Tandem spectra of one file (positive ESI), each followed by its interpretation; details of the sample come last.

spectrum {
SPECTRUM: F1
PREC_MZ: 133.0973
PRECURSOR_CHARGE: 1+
61.0110 39, 69.0701 61, 70.0654 1000 <C4H8N+ (loss of CH5NO2)>,
71.0687 58, 72.0446 42 <C3H6NO+ (loss of C2H7NO)>, 74.0238 773 <C2H4NO2+ (loss of C3H9N)>,
86.0965 771, 87.0263 77, 87.0553 139 <C3H7N2O+ (loss of C2H6O)>,
87.0997 81, 88.0393 424 <C3H6NO2+ (loss of C2H7N)>, 88.0756 28,
90.0549 99 <C3H8NO2+ (loss of C2H5N)>, 98.0600 32, 102.0913 152,
115.0866 71 <C5H11N2O+ (loss of H2O)>, 116.0342 80, 116.0706 513 <C5H10NO2+ (loss of NH3)>,
117.0739 38
}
Composition C5H13N2O2+; not identified further. Likely class: Carboxylic acids and derivatives. Observed at 19 s.

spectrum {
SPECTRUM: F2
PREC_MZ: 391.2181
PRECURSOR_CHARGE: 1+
70.0654 39, 71.0858 31, 72.0810 30,
74.0602 76 <C3H8NO+>, 84.0445 39, 86.0965 496 <C5H12N+>,
87.0997 32, 101.0710 143 <C4H9N2O+>, 116.0706 36,
120.0658 29, 120.0808 32, 136.0759 54 <C8H10NO+>,
142.1228 54 <C8H16NO+>, 143.1178 70 <C7H15N2O+>, 149.0234 215 <C8H5O3+>,
155.0815 26, 159.0763 146 <C6H11N2O3+>, 166.0862 31,
177.0870 58 <C6H13N2O4+>, 187.1443 1000 <C9H19N2O2+>, 188.1478 108,
215.1390 254 <C10H19N2O3+>, 216.1426 38, 219.1338 56 <C9H19N2O4+>,
225.0870 31, 268.1652 31, 272.1592 31,
338.1712 31
}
Ion C16H31N4O7+, likely [M+H]+ of C16H30N4O7; structure open. Likely class: Polypeptides. Observed at 39 s.

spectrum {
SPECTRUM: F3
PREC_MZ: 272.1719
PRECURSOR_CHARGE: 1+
60.0560 128, 70.0654 837 <C4H8N+>, 71.0687 36,
72.0810 207 <C4H10N+>, 84.0445 31, 84.0808 60 <C5H10N+>,
86.0964 352 <C5H12N+>, 98.0600 45 <C5H8NO+>, 112.0869 126 <C5H10N3+>,
115.0866 49 <C5H11N2O+>, 116.0707 980 <C5H10NO2+>, 117.0741 62,
127.0867 46 <C6H11N2O+>, 128.1071 115 <C7H14NO+>, 129.1023 320 <C6H13N2O+>,
130.0863 32, 155.0815 33, 157.0970 53 <C7H13N2O2+>,
157.1086 82 <C6H13N4O+>, 157.1335 191 <C8H17N2O+>, 158.0921 80 <C6H12N3O2+>,
175.1190 352 <C6H15N4O2+ (loss of C5H7NO)>, 185.1288 66 <C9H17N2O2+ (loss of C2H5N3O)>, 195.1132 61 <C10H15N2O2+ (loss of CH7N3O)>,
213.1233 141 <C10H17N2O3+ (loss of CH5N3)>, 254.1607 76 <C11H20N5O2+ (loss of H2O)>, 255.1447 120 <C11H19N4O3+ (loss of NH3)>,
272.1714 1000 <precursor>
}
Composition C11H22N5O3+; not identified further. Observed at 50 s.

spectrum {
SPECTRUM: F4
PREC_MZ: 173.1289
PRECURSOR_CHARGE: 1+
55.0547 113 <C4H7+>, 56.0500 153 <C3H6N+>, 56.9653 52,
58.0656 44 <C3H8N+>, 60.0448 226 <C2H6NO+>, 60.0561 113,
69.0703 49 <C5H9+>, 70.0654 441 <C4H8N+>, 72.0810 1000 <C4H10N+>,
73.0844 43, 74.0602 212 <C3H8NO+ (loss of C5H9NO)>, 84.0445 119 <C4H6NO+ (loss of C4H11NO)>,
84.0809 755 <C5H10N+ (loss of C3H7NO2)>, 86.0965 305 <C5H12N+ (loss of C3H5NO2)>, 101.0709 45 <C4H9N2O+ (loss of C4H8O)>,
102.0560 45 <C4H8NO2+ (loss of C4H9N)>, 112.0509 84, 114.0550 44 <C5H8NO2+ (loss of C3H9N)>,
116.0707 209 <C5H10NO2+ (loss of C3H7N)>, 122.0195 80, 128.1072 78 <C7H14NO+ (loss of CH3NO)>,
129.1024 428 <C6H13N2O+ (loss of C2H4O)>, 130.0866 429 <C6H12NO2+ (loss of C2H5N)>, 147.1130 339 <C6H15N2O2+ (loss of C2H2)>,
150.0142 149, 156.1383 44, 158.0926 49,
173.1314 63
}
Composition C8H17N2O2+; not identified further. Observed at 58 s.

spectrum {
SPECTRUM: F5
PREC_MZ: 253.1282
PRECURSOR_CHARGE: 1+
56.0500 35 <C3H6N+>, 60.0448 129, 70.0654 163 <C4H8N+>,
72.0810 100 <C4H10N+>, 74.0604 38, 84.0445 64 <C4H6NO+>,
84.0809 154 <C5H10N+>, 86.0965 180 <C5H12N+>, 110.0714 1000 <C5H8N3+>,
111.0760 50, 116.0708 121 <C5H10NO2+>, 120.0809 173 <C8H10N+>,
129.1024 70 <C6H13N2O+>, 130.0864 64 <C6H12NO2+>, 137.0461 42 <C5H5N4O+>,
138.0681 49, 139.0522 35, 147.1151 45,
154.0841 29, 156.0768 222 <C6H10N3O2+ (loss of C5H7NO)>, 166.0863 208,
195.1140 33 <C10H15N2O2+ (loss of CH2N2O)>, 196.0998 37, 207.1164 37,
210.1270 107, 235.1190 470 <C11H15N4O2+ (loss of H2O)>, 236.1227 91,
253.1279 85 <precursor>
}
Level 3: related to the [M+H]+ ion of Histidinyl-Leucine, CC(C)CC(NC(=O)C(N)Cc1c[nH]cn1)C(=O)O, with -CH4 (-16.0313 Da). Likely C11H16N4O3, observed as [M+H]+. Treat the relationship as a lead only. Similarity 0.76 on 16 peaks. Observed at 59 s.

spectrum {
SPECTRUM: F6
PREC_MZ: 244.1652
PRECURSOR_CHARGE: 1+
69.0702 22, 70.0654 272 <C4H8N+>, 72.0810 195 <C4H10N+>,
74.0603 28, 84.0444 52 <C4H6NO+>, 84.0808 1000 <C5H10N+>,
85.0841 48, 86.0965 564 <C5H12N+>, 87.0553 122 <C3H7N2O+>,
101.1073 110 <C5H13N2+>, 112.0506 75 <C4H6N3O+>, 113.0343 31,
115.0503 90 <C4H7N2O2+>, 116.0706 99 <C5H10NO2+>, 120.0809 38,
129.1024 304 <C6H13N2O+>, 130.0865 136 <C6H12NO2+>, 132.1021 271 <C6H14NO2+>,
140.1071 86 <C8H14NO+>, 143.1180 89 <C7H15N2O+>, 147.1129 219 <C6H15N2O2+ (loss of C5H7NO)>,
189.1236 73 <C8H17N2O3+ (loss of C3H5N)>, 209.1286 33, 226.1550 56 <C11H20N3O2+ (loss of H2O)>,
227.1385 57 <C11H19N2O3+ (loss of NH3)>, 228.0688 25, 229.1539 31,
244.1654 224 <precursor>
}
Ion C11H22N3O3+, likely [M+H]+ of C11H21N3O3; structure open. Observed at 59 s.
Candidates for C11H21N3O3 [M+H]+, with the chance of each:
Lysylproline, NCCCCC(N)C(=O)N1CCCC1C(=O)O (0.31)
not listed (0.69)

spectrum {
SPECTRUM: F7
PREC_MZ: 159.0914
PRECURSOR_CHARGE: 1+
55.9348 146, 57.0703 50, 70.0653 61 <C4H8N+ (loss of C6H3N)>,
72.0810 322, 76.0394 45, 84.0808 244,
86.0964 182, 90.9476 51, 99.0440 67,
113.9637 116, 114.0914 138, 117.0573 53,
118.0651 770 <C8H8N+ (loss of C2H3N)>, 118.0861 79, 125.9610 48,
128.9508 162, 129.1023 73, 130.0653 202 <C9H8N+ (loss of CH3N)>,
130.0863 146, 131.9744 62, 132.0809 923 <C9H10N+ (loss of HCN)>,
133.0843 87, 135.9455 86, 142.0652 110 <C10H8N+ (loss of NH3)>,
146.9614 124, 147.1128 68, 153.9558 76,
159.0915 1000 <precursor>
}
Composition C10H11N2+; not identified further. Observed at 67 s.

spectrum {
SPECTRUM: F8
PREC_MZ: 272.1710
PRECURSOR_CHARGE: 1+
60.0560 139, 70.0654 902 <C4H8N+>, 71.0687 40,
72.0810 413 <C4H10N+>, 74.0603 40 <C3H8NO+>, 84.0445 68 <C4H6NO+>,
84.0809 108 <C5H10N+>, 86.0965 319 <C5H12N+>, 98.0599 38 <C5H8NO+>,
100.0756 143 <C5H10NO+>, 110.0713 46 <C5H8N3+>, 112.0870 113 <C5H10N3+>,
115.0867 190 <C5H11N2O+>, 116.0707 413 <C5H10NO2+>, 118.0863 60 <C5H12NO2+>,
129.1023 446 <C6H13N2O+>, 130.0865 42 <C6H12NO2+>, 132.1021 71 <C6H14NO2+>,
143.0815 66 <C6H11N2O2+>, 157.0971 111 <C7H13N2O2+>, 157.1086 83 <C6H13N4O+>,
158.0923 81 <C6H12N3O2+>, 175.1193 419 <C6H15N4O2+ (loss of C5H7NO)>, 195.1130 58 <C10H15N2O2+ (loss of CH7N3O)>,
213.1234 180 <C10H17N2O3+ (loss of CH5N3)>, 254.1606 87 <C11H20N5O2+ (loss of H2O)>, 255.1440 126 <C11H19N4O3+ (loss of NH3)>,
272.1712 1000 <precursor>
}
Composition C11H22N5O3+; not identified further. Observed at 84 s.

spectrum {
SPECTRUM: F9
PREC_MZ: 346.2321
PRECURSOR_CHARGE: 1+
70.0654 144 <C4H8N+>, 72.0810 295 <C4H10N+>, 74.0602 30,
84.0444 30, 84.0808 64 <C5H10N+>, 85.0397 58 <C3H5N2O+>,
86.0964 1000 <C5H12N+>, 87.0996 71, 116.0706 43 <C5H10NO2+>,
129.1023 79 <C6H13N2O+>, 130.0652 30, 147.1127 30,
157.0759 265 <C10H9N2+>, 171.1490 80 <C9H19N2O+>, 183.1130 40 <C9H15N2O2+>,
186.1240 59 <C8H16N3O2+>, 199.1445 33, 199.1807 290 <C11H23N2O+>,
200.1398 46 <C9H18N3O2+>, 200.1840 48, 201.1234 48 <C9H17N2O3+>,
203.0817 611, 204.0849 71, 215.1389 77 <C10H19N2O3+>,
227.1752 109 <C12H23N2O2+>, 228.1341 36, 229.1178 39,
233.1505 29
}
Ion C16H32N3O5+, likely [M+H]+ of C16H31N3O5; structure open. Likely class: Polypeptides. Observed at 109 s.

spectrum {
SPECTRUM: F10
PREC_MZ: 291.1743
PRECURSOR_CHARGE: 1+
60.0448 31, 61.0109 26, 69.0702 23,
70.0654 289 <C4H8N+>, 72.0810 225 <C4H10N+>, 74.0602 29,
84.0445 48 <C4H6NO+>, 84.0808 426 <C5H10N+>, 85.0841 22,
86.0964 416 <C5H12N+>, 110.0713 136, 116.0706 54 <C5H10NO2+>,
120.0809 43 <C8H10N+>, 121.1011 24, 129.1024 121 <C6H13N2O+>,
130.0864 42 <C6H12NO2+>, 132.0843 1000 <C6H14NS+>, 133.0880 72,
134.0800 39, 136.0759 52 <C8H10NO+>, 147.1127 32,
156.0768 44, 188.0705 36, 215.1391 45 <C10H19N2O3+ (loss of C3H8S)>,
229.1580 50, 244.1648 24, 275.1645 38,
291.1730 154 <precursor>
}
Ion C13H27N2O3S+, likely [M+H]+ of C13H26N2O3S; structure open. Observed at 117 s.

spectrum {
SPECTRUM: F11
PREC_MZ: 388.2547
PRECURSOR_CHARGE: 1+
70.0654 155, 72.0810 217, 74.0603 56,
84.0444 41, 84.0808 96, 86.0965 343,
87.0440 40, 89.0597 1000 <C4H9O2+>, 90.0630 44,
104.0528 24, 107.0703 25, 110.0713 81,
116.0707 83, 120.0808 46, 129.1023 84,
130.0863 40, 133.0861 626 <C6H13O3+>, 134.0894 45,
136.0759 29, 143.1179 33, 147.1128 35,
157.1334 30, 173.1286 42, 177.1122 173 <C8H17O4+>,
201.1238 35, 283.1737 24, 371.2274 172 <C16H35O9+ (loss of NH3)>,
372.2317 33
}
Composition C16H38NO9+; not identified further. Likely class: Organooxygen compounds. Observed at 123 s.

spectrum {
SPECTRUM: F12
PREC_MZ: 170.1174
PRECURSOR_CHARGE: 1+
55.0547 324 <C4H7+>, 56.0499 210 <C3H6N+>, 67.0545 268 <C5H7+>,
69.0702 349 <C5H9+>, 70.0654 280 <C4H8N+>, 72.0446 610 <C3H6NO+ (loss of C6H10O)>,
72.0810 558 <C4H10N+ (loss of C5H6O2)>, 79.0543 160 <C6H7+ (loss of C3H9NO2)>, 83.0857 491 <C6H11+ (loss of C3H5NO2)>,
84.0809 323 <C5H10N+ (loss of C4H6O2)>, 86.0965 1000 <C5H12N+ (loss of C4H4O2)>, 89.0709 911,
93.0699 250 <C7H9+ (loss of C2H7NO2)>, 95.0855 280 <C7H11+ (loss of C2H5NO2)>, 97.1012 349 <C7H13+ (loss of C2H3NO2)>,
107.0855 389 <C8H11+ (loss of CH5NO2)>, 109.1013 495 <C8H13+ (loss of CH3NO2)>, 110.0602 242 <C6H8NO+ (loss of C3H8O)>,
110.0714 260, 110.0966 394 <C7H12N+ (loss of C2H4O2)>, 111.0804 183 <C7H11O+ (loss of C2H5NO)>,
124.1123 145 <C8H14N+ (loss of CH2O2)>, 125.0963 513 <C8H13O+ (loss of CH3NO)>, 138.0916 575 <C8H12NO+ (loss of CH4O)>,
140.1072 207 <C8H14NO+ (loss of CH2O)>, 143.1179 291, 154.1227 679,
170.1176 418 <precursor>
}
Composition C9H16NO2+; not identified further. Observed at 134 s.

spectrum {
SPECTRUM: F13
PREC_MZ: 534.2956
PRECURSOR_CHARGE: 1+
70.0654 872 <C4H8N+>, 71.0687 34, 72.0810 80 <C4H10N+>,
84.0445 33, 84.0808 21, 86.0965 420 <C5H12N+>,
87.0998 22, 110.0712 29, 116.0706 195 <C5H10NO2+>,
120.0809 62 <C8H10N+>, 126.0552 33, 129.1023 23,
136.0757 31, 171.1128 25, 173.1284 21,
181.0974 26, 183.1494 44 <C10H19N2O+>, 199.1078 23,
211.1441 73 <C11H19N2O2+>, 213.1235 1000 <C10H17N2O3+>, 214.1268 120,
274.1390 58 <C11H20N3O5+>, 326.2066 62 <C16H28N3O4+>
}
Ion C26H40N5O7+, likely [M+H]+ of C26H39N5O7; structure open. Observed at 141 s.

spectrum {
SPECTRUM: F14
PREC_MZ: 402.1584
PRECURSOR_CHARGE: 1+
70.0654 122 <C4H8N+>, 72.0810 250 <C4H10N+>, 81.0699 52 <C6H9+>,
86.0964 265 <C5H12N+>, 93.0698 56 <C7H9+>, 116.0706 51 <C5H10NO2+>,
120.0808 54 <C8H10N+>, 126.0220 696 <C2H8NO3S+>, 151.0752 58 <C9H11O2+>,
165.0909 166 <C10H13O2+>, 171.1491 54, 179.0705 64 <C10H11O3+>,
188.0706 146 <C11H10NO2+>, 189.0910 111 <C12H13O2+>, 189.1270 59 <C13H17O+>,
199.1120 80 <C14H15O+>, 203.1067 108 <C13H15O2+>, 205.0976 67,
213.1269 89 <C15H17O+>, 215.1066 79 <C14H15O2+>, 217.1219 197 <C14H17O2+>,
231.1377 414 <C15H19O2+>, 232.1411 78, 241.1219 153 <C16H17O2+>,
259.1323 1000 <C16H19O3+>, 260.1357 207, 384.1470 340 <C18H26NO6S+ (loss of H2O)>,
385.1490 90
}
Ion C18H28NO7S+, likely [M+H]+ of C18H27NO7S; structure open. Observed at 167 s.
Candidates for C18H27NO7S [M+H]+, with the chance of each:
CC1=C(C)C(=O)C(CCC(C)(O)CCC(=O)NCCS(=O)(=O)O)=C(C)C1=O (in silico) (0.11)
not listed (0.89)

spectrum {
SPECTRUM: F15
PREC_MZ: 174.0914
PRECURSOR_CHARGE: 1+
70.0654 11, 75.0266 27, 86.0966 11,
105.0700 16, 116.0707 9, 117.0701 10,
118.0652 11, 119.0854 19 <C9H11+ (loss of C2HNO)>, 128.1071 18,
129.0699 10, 130.0653 443 <C9H8N+ (loss of C2H4O)>, 131.0856 22 <C10H11+ (loss of HNCO)>,
133.1015 12, 145.0523 15, 145.1011 17,
146.0601 455 <C9H8NO+ (loss of C2H4)>, 147.0638 52, 147.1173 9,
155.0857 13, 159.0765 12, 174.0914 1000 <precursor>
}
Composition C11H12NO+; not identified further. Observed at 169 s.

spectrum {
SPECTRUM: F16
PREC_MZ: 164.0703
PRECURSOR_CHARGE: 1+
81.0701 23, 91.0542 34, 93.0698 29,
95.0491 28, 105.0700 26, 119.0859 45,
120.0809 138 <C8H10N+ (loss of CO2)>, 121.1013 24, 136.0760 1000 <C8H10NO+ (loss of CO)>,
137.0795 99, 140.0709 26, 147.1169 42,
164.0705 271 <precursor>
}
Composition C9H10NO2+; not identified further. Observed at 172 s.

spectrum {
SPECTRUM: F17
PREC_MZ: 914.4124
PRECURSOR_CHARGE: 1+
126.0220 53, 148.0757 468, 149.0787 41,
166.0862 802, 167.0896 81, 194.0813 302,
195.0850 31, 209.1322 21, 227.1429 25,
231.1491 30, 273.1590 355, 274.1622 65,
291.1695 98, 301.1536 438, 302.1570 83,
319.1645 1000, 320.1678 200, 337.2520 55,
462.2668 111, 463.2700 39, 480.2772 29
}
No confident match or formula. Observed at 183 s.

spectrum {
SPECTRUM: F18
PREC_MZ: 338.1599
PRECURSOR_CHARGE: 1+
70.0654 208 <C4H8N+>, 81.0700 399 <C6H9+>, 93.0699 234 <C7H9+>,
95.0855 406 <C7H11+>, 107.0855 283 <C8H11+>, 109.1012 337 <C8H13+>,
119.0856 233 <C9H11+>, 121.1012 258 <C9H13+>, 124.0758 457 <C7H10NO+>,
133.1015 223 <C10H13+>, 135.1170 205 <C10H15+>, 147.1167 227 <C11H15+>,
159.1169 208 <C12H15+>, 164.0702 330 <C9H10NO2+>, 181.0732 475 <C9H11NO3+•>,
182.0812 255 <C9H12NO3+>, 192.0656 342 <C10H10NO3+>, 194.0811 275 <C10H12NO3+>,
206.0812 448 <C11H12NO3+>, 208.0968 256 <C11H14NO3+>, 224.0915 1000 <C11H14NO4+>,
260.1277 209 <C15H18NO3+ (loss of C2H6O3)>, 273.1907 203, 273.2249 259,
275.1990 265, 288.1222 410 <C16H18NO4+ (loss of CH6O2)>, 320.1541 270,
338.1595 613 <precursor>
}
Composition C17H24NO6+; not identified further. Observed at 209 s.

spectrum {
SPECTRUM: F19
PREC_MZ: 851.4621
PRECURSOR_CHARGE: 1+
70.0654 504 <C4H8N+>, 86.0964 303 <C5H12N+>, 115.0865 42 <C5H11N2O+>,
120.0808 573 <C8H10N+>, 121.0844 48, 141.1024 413 <C7H13N2O+>,
142.1059 28, 145.0609 28, 157.1334 69 <C8H17N2O+>,
162.0911 31, 169.0971 1000 <C8H13N2O2+>, 170.1007 85,
177.1024 54 <C10H13N2O+>, 185.1286 62 <C9H17N2O2+>, 186.1230 47 <C8H16N3O2+>,
207.1129 85 <C11H15N2O2+>, 217.0974 105 <C12H13N2O2+>, 217.1320 49,
235.1072 64 <C12H15N2O3+>, 245.1284 33, 245.1855 171 <C12H25N2O3+>,
274.1181 182 <C14H16N3O3+>, 282.1804 251 <C14H24N3O3+>, 283.1836 42,
292.1285 74 <C14H18N3O4+>, 411.2023 64, 413.2757 305,
414.2784 80
}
Composition C43H63N8O10+; not identified further. Observed at 210 s.

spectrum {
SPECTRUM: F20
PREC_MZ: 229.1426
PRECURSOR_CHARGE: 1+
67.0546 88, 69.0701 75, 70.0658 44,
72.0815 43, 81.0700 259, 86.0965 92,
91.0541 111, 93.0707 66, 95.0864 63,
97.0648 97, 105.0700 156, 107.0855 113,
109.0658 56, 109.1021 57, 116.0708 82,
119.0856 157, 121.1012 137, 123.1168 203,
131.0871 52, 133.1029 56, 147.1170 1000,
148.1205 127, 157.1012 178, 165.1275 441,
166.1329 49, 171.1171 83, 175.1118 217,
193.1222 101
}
Not annotated. Observed at 215 s.

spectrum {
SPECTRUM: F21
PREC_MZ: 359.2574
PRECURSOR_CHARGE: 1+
81.0700 197 <C6H9+>, 93.0698 129 <C7H9+>, 95.0855 222 <C7H11+>,
105.0699 127 <C8H9+>, 107.0855 213 <C8H11+>, 109.1012 191 <C8H13+>,
119.0856 159 <C9H11+>, 121.1012 244 <C9H13+>, 126.0220 219,
133.1013 196 <C10H13+>, 135.1169 150 <C10H15+>, 145.1013 148 <C11H13+>,
147.1169 259 <C11H15+>, 149.1325 97 <C11H17+>, 159.1168 437 <C12H15+>,
161.1323 272 <C12H17+>, 173.1324 195 <C13H17+>, 175.1482 120 <C13H19+>,
179.1069 105 <C11H15O2+>, 185.1328 129 <C14H17+>, 199.1483 147 <C15H19+>,
202.2166 97, 213.1637 98 <C16H21+>, 281.2254 199 <C21H29+ (loss of C2H6O3)>,
323.2359 220 <C23H31O+ (loss of 2 H2O)>, 341.2472 1000 <C23H33O2+ (loss of H2O)>, 342.2504 320,
359.2588 163 <precursor>
}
Composition C23H35O3+; not identified further. Likely class: Steroids and steroid derivatives. Observed at 218 s.
Candidates, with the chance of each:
CC12CCC(O)CC1=CCC1C2CCC2(C)C(C3COC(=O)C3)CCC12 as [M+H]+ (0.10)
CC12CCC(O)CC1=CCC1C2CCC2(C)C(C3CCC(=O)O3)CCC12 as [M+H]+ (0.06)
CC(CC(=O)O)C1CCC2C3CC(O)C4CC(=O)CCC4(C)C3CCC12C as [M+H-H2O]+ (0.04)
not listed (0.80)

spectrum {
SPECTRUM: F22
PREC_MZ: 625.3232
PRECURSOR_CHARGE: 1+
86.0964 84 <C5H12N+>, 124.0759 185 <C7H10NO+>, 126.0914 162 <C7H12NO+>,
138.0914 53 <C8H12NO+>, 148.0755 67 <C9H10NO+>, 150.0912 53 <C9H12NO+>,
162.0913 119 <C10H12NO+>, 164.0703 166 <C9H10NO2+>, 166.0862 177 <C9H12NO2+>,
180.1020 1000 <C10H14NO2+>, 181.1056 78, 182.0813 150 <C9H12NO3+>,
184.0971 67 <C9H14NO3+>, 206.0812 211 <C11H12NO3+>, 277.1539 58 <C15H21N2O3+>,
291.1689 91 <C16H23N2O3+>, 301.1535 123 <C17H21N2O3+>, 303.1693 547 <C17H23N2O3+>,
304.1720 82, 333.1442 54 <C17H21N2O5+>, 359.1603 96 <C19H23N2O5+>,
377.1706 230 <C19H25N2O6+>, 378.1747 57, 470.2276 48 <C25H32N3O6+>,
482.2277 62 <C26H32N3O6+>, 483.2145 80, 500.2398 154 <C26H34N3O7+>,
501.2280 167 <C31H33O6+>
}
Ion C33H45N4O8+, likely [M+H]+ of C33H44N4O8; structure open. Observed at 220 s.

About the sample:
Organism: Mus musculus
Mass spectrometer: Q-Exactive
Preparation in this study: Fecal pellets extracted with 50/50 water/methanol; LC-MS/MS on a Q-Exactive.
This injection: extract: 50/50 water/methanol; medium: high-fat diet; setting: In chamber; treatment: intermittent hypoxia (IHH); latitude and longitude as deposited: 32.84 N, 117.26 W; dose: 6 weeks; genotype: LDLR knockout; time: collection 3; cage: 5; material: feces
Dataset: Mouse Fecal Metabolites
Accession: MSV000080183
